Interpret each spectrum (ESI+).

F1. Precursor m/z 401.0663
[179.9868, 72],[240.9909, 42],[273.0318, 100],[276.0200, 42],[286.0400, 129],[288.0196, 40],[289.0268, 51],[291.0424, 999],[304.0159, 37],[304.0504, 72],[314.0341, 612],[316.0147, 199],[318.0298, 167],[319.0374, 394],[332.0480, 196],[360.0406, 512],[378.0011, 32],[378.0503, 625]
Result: Unassigned. Retention time: 190 s.

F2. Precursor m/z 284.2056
[75.0447, 575] <C3H7O2+>,[84.0449, 122],[86.0970, 271],[99.0808, 180] <C6H11O+ (loss of C6H19NO5)>,[113.0600, 134] <C6H9O2+ (loss of C6H21NO4)>,[115.0756, 450] <C6H11O2+ (loss of C6H19NO4)>,[117.0915, 127] <C6H13O2+ (loss of C6H17NO4)>,[130.0652, 133],[132.1021, 254],[133.0859, 999] <C6H13O3+ (loss of C6H17NO3)>,[134.0965, 238],[150.0550, 128],[162.0909, 142],[173.1172, 307] <C9H17O3+ (loss of C3H13NO3)>,[191.1276, 325] <C9H19O4+ (loss of C3H11NO2)>,[197.1286, 296],[243.1336, 237],[267.1800, 944] <C12H27O6+ (loss of NH3)>
Result: Ion formula C12H30NO6+; adduct and structure open. Confidence 0.96. Retention time: 192 s.

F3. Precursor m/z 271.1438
[137.0596, 17] <C8H9O2+ (loss of C8H10N2)>,[171.0677, 17],[182.0601, 16] <C12H8NO+ (loss of C4H11NO)>,[183.0682, 12],[186.0915, 151] <C12H12NO+ (loss of C4H7NO)>,[199.0646, 16],[200.0702, 11] <C12H10NO2+ (loss of C4H9N)>,[201.1022, 63] <C12H13N2O+ (loss of C4H6O)>,[211.0864, 12] <C13H11N2O+ (loss of C3H8O)>,[214.0862, 40] <C13H12NO2+ (loss of C3H7N)>,[215.0950, 20] <C13H13NO2+•>,[229.0965, 17] <C13H13N2O2+ (loss of C3H6)>,[230.1174, 12] <C14H16NO2+ (loss of C2H3N)>,[241.0967, 31] <C14H13N2O2+ (loss of C2H6)>,[253.1323, 10],[255.1120, 25] <C15H15N2O2+ (loss of CH4)>,[256.1204, 194] <C15H16N2O2+•>,[271.1437, 999] <precursor>
Result: Ion C16H19N2O2+, likely [M+H]+ of C16H18N2O2; structure open. Confidence 0.84. Retention time: 195 s.

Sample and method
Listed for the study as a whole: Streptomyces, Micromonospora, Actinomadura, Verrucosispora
Mass spectrometer: Q Exactive
Method: Q Exactive, C18, positive mode
Extract: ethyl acetate
Material: bacterial culture crude extract
Time: 7 days
Medium: medium A1
Strain: PTE-013
Dataset: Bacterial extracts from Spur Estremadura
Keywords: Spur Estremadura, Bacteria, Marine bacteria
